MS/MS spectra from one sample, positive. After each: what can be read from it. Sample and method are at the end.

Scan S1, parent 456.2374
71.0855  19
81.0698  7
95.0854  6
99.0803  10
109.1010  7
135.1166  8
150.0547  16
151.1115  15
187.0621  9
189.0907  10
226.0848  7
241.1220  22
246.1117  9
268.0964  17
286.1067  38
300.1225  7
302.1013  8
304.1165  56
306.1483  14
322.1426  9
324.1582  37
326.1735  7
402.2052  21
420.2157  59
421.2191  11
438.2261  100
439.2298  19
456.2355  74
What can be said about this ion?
Main product ions: 438.2261 C26H32NO5+, 420.2157 C26H30NO4+, 324.1582 C20H22NO3+, 304.1165 C16H18NO5+, 286.1067 C16H16NO4+, 241.1220 C16H17O2+. Ion formula C26H34NO6+; adduct and structure open. Confidence 0.98. RT = 5.9 min

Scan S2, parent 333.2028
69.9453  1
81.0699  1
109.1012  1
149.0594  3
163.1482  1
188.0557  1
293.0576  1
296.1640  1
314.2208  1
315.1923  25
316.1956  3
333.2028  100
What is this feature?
Peaks explained: 315.1923 C18H28NaO3+, 149.0594 C9H9O2+. Ion C18H30NaO4+, likely [M+Na]+ of C18H30O4; structure open. Confidence 0.95. RT = 6.0 min

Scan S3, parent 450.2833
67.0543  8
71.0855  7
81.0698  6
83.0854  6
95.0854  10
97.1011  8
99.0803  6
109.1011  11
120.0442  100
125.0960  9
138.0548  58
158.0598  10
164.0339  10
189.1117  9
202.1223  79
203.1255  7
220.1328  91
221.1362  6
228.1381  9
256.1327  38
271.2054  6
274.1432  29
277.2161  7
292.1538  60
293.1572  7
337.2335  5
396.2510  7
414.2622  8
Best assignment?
Best ion formula, uncertain: C25H40NO6+. Confidence 0.58. RT = 6.0 min

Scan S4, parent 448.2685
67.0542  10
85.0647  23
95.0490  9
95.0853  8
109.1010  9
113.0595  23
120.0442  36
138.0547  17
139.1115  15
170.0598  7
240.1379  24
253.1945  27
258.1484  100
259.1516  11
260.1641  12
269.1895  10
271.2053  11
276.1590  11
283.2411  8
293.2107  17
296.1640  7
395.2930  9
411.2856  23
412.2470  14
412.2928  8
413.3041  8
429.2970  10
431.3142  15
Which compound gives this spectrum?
Main product ions: 258.1484 C16H20NO2+, 253.1945 C19H25+, 240.1379 C16H18NO+, 120.0442 C7H6NO+, 113.0595 C6H9O2+, 85.0647 C5H9O+. Ion formula C25H38NO6+; adduct and structure open. Confidence 0.97. RT = 6.0 min

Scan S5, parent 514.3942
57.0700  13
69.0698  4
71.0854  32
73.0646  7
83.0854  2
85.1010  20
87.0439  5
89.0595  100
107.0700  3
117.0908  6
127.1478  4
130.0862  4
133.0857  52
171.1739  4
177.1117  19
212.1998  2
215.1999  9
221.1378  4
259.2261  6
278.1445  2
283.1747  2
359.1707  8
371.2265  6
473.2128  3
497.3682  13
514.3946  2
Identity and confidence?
Fragments: 133.0857 C6H13O3+, 89.0595 C4H9O2+. Ion C25H56NO9+, likely [M+NH4]+ of C25H52O9; structure open. Class: Organooxygen compounds. Confidence 0.94. RT = 6.1 min.
Ranked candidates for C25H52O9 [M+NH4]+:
  CCCCCCCCCOCCOCCOCCOCCOCCOCCOCCOCCO 46%
  CC(C)CCCCCCOCCOCCOCCOCCOCCOCCOCCOCCO (in silico) 3%
  none of these 51%

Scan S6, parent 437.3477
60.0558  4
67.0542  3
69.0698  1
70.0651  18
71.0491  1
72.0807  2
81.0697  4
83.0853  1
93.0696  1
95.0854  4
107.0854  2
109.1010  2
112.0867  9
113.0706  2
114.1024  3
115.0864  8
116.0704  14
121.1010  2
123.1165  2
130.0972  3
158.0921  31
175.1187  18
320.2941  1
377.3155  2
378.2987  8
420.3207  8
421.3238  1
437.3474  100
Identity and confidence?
Fragments: 175.1187 C6H15N4O2+, 158.0921 C6H12N3O2+, 70.0651 C4H8N+. Ion C24H45N4O3+, likely [M+H]+ of C24H44N4O3; structure open. Class: Carboxylic acids and derivatives. Confidence 0.99. RT = 6.2 min

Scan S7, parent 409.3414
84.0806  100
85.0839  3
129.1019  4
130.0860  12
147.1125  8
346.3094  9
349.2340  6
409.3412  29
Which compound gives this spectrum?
Peaks explained: 346.3094 C23H40NO+, 147.1125 C6H15N2O2+, 130.0860 C6H12NO2+, 84.0806 C5H10N+. Ion C24H45N2O3+, likely [M+H]+ of C24H44N2O3; structure open. Class: Carboxylic acids and derivatives. Confidence 0.99. RT = 6.2 min

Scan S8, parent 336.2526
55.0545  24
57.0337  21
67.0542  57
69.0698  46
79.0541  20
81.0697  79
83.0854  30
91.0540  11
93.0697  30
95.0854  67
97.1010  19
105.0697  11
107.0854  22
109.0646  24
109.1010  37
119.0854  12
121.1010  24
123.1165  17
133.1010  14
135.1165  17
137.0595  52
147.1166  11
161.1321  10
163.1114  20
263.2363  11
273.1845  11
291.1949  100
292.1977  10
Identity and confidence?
Assigned ions: 291.1949 C18H27O3+, 95.0854 C7H11+, 81.0697 C6H9+. Ion formula C20H34NO3+; adduct and structure open. Confidence 1.00. RT = 6.2 min

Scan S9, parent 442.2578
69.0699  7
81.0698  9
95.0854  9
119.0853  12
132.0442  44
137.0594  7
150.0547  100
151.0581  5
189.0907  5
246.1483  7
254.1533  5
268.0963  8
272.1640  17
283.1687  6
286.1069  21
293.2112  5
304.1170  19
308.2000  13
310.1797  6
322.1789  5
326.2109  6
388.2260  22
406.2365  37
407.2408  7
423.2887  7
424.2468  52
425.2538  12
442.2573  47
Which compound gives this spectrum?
Ion formula C26H36NO5+; adduct and structure open. Confidence 0.96. RT = 6.3 min

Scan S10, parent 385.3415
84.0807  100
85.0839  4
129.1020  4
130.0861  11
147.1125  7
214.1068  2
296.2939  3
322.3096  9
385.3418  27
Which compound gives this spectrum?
Ion C22H45N2O3+, likely [M+H]+ of C22H44N2O3; structure open. Confidence 0.98. RT = 6.4 min.
Ranked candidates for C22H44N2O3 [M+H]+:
  2-amino-6-(hexadecanoylamino)hexanoic acid, CCCCCCCCCCCCCCCC(=O)NCCCCC(N)C(=O)O 18%
  Lys-C16:0, CCCCCCCCCCCCCCCC(=O)NC(CCCCN)C(=O)O 12%
  none of these 70%

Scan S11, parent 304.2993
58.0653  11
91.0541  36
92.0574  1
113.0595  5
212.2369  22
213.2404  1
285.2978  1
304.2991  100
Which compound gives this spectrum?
Main product ions: 212.2369 C14H30N+, 91.0541 C7H7+, 58.0653 C3H8N+. [M]+ of C21H38N: Benzododecinium, CCCCCCCCCCCC[N+](C)(C)Cc1ccccc1, or an isomer much like it. Class: Benzene and substituted derivatives. Confidence 0.97. RT = 6.4 min.
Ranked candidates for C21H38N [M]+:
  Benzododecinium, CCCCCCCCCCCC[N+](C)(C)Cc1ccccc1 97%
  none of these 3%

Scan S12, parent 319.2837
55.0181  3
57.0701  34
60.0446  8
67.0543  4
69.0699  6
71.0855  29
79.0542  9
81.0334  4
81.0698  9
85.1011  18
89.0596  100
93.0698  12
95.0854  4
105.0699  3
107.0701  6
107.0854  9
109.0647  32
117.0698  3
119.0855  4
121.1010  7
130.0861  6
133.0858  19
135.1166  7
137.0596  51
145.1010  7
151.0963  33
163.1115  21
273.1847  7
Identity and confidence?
Fragment formulas: 151.0963 C6H15O4+, 71.0855 C5H11+, 57.0701 C4H9+. Level 3: C18H38O4 | [M+H]+ | Triethylene Glycol Monododecyl Ether or isomer | CCCCCCCCCCCCOCCOCCOCCO Chain, branch and double-bond positions are not determined. RT = 6.5 min

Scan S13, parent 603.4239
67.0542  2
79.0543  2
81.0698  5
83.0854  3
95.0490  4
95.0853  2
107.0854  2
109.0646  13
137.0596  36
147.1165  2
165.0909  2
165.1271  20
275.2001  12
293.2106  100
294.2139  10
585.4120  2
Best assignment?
Peaks explained: 293.2106 C18H29O3+, 165.1271 C11H17O+, 137.0596 C8H9O2+, 109.0646 C7H9O+. Best ion formula, uncertain: C36H59O7+. Confidence 0.77. RT = 6.5 min

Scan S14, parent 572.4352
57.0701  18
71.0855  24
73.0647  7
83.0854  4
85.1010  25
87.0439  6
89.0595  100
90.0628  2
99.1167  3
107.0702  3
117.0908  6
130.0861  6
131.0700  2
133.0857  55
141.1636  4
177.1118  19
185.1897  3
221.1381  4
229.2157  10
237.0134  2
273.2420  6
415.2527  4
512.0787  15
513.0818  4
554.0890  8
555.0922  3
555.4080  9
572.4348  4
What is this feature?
Fragment formulas: 177.1118 C8H17O4+, 133.0857 C6H13O3+, 89.0595 C4H9O2+, 85.1010 C6H13+, 71.0855 C5H11+, 57.0701 C4H9+. Ion formula C28H62NO10+; adduct and structure open. Class: Organooxygen compounds. Confidence 1.00. RT = 6.5 min

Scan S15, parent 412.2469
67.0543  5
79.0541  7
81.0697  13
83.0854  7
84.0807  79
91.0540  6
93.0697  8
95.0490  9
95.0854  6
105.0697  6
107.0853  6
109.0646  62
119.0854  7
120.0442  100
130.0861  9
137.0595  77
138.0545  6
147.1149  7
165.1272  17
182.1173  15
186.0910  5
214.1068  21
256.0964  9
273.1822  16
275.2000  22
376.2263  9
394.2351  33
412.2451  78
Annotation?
No confident match or formula. RT = 6.6 min

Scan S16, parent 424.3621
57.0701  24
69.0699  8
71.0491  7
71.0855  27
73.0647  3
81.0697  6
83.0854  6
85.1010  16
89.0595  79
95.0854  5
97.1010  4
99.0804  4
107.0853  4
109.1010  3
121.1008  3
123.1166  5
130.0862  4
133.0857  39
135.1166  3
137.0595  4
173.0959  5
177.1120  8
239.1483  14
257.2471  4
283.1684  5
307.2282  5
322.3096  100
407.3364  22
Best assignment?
Assigned ions: 322.3096 C21H40NO+, 71.0855 C5H11+. Ion formula C22H50NO6+; adduct and structure open. Confidence 1.00. RT = 6.6 min

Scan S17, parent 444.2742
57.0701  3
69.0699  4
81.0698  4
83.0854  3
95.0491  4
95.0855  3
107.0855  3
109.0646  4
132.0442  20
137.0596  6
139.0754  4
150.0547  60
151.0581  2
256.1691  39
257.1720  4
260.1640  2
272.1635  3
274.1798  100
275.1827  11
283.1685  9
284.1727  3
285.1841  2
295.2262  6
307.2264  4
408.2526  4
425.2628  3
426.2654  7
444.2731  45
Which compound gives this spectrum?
Main product ions: 295.2262 C18H31O3+, 283.1685 C19H23O2+, 274.1798 C17H24NO2+, 256.1691 C17H22NO+, 150.0547 C8H8NO2+, 132.0442 C8H6NO+. Ion formula C26H38NO5+; adduct and structure open. Confidence 0.95. RT = 6.6 min

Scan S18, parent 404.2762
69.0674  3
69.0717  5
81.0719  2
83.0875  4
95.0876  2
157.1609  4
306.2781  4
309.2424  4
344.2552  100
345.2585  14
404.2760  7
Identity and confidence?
Ion formula C22H39NNaO4+; adduct and structure open. Another ion of the same compound would help confirm this. Confidence 0.97. RT = 6.7 min

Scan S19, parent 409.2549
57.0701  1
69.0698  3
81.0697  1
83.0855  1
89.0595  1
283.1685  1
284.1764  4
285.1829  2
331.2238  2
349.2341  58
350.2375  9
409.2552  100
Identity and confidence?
Ion C21H38NaO6+, likely [M+Na]+ of C21H38O6; structure open. Class: Fatty Acyls. Confidence 0.96. RT = 6.8 min.
Ranked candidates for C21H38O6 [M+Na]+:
  CCCCCC1OC(C(CCCCCCCC(=O)OC)OC(C)=O)CC1O 5%
  8-acetyloxy-2,2,14,14-tetramethylpentadecanedioic acid, CC(=O)OC(CCCCCC(C)(C)C(=O)O)CCCCCC(C)(C)C(=O)O 5%
  none of these 90%

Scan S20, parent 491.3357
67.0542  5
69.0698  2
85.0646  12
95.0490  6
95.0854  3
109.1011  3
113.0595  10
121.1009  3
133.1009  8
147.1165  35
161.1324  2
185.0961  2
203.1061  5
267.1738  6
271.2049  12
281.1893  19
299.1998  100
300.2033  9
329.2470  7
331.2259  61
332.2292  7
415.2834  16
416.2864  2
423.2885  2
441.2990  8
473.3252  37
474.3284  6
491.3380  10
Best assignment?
Fragment formulas: 473.3252 C29H45O5+, 415.2834 C26H39O4+, 331.2259 C21H31O3+, 299.1998 C20H27O2+, 271.2049 C19H27O+, 147.1165 C11H15+. Ion formula C29H47O6+; adduct and structure open. Confidence 0.94. RT = 6.8 min

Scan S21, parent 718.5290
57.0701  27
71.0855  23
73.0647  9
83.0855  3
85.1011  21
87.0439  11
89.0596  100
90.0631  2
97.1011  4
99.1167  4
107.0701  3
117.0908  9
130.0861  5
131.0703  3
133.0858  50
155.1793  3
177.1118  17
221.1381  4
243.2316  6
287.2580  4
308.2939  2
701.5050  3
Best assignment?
Fragment formulas: 133.0858 C6H13O3+, 89.0596 C4H9O2+. Ion C35H76NO13+, likely [M+NH4]+ of C35H72O13; structure open. Class: Organooxygen compounds. Confidence 0.99. RT = 6.9 min.
Ranked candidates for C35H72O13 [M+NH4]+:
  CCCCCCCCCCCOCCOCCOCCOCCOCCOCCOCCOCCOCCOCCOCCOCCO 48%
  none of these 52%

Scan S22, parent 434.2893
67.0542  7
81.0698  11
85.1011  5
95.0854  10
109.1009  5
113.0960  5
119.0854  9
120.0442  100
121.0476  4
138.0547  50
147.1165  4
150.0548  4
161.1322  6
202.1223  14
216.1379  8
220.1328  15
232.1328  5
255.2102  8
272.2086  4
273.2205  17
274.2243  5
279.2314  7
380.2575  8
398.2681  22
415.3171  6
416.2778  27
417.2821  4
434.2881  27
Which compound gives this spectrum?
Peaks explained: 138.0547 C7H8NO2+, 120.0442 C7H6NO+. Ion formula C25H40NO5+; adduct and structure open. Confidence 0.99. RT = 6.9 min

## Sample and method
Species: Alternaria
Mass spectrometer: Q Exactive
Study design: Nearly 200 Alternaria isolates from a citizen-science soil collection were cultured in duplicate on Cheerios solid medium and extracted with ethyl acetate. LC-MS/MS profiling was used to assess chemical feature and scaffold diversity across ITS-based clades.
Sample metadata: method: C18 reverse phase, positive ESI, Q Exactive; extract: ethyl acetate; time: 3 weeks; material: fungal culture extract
Study: Chemical and Genetic Fungal Diversity
Repository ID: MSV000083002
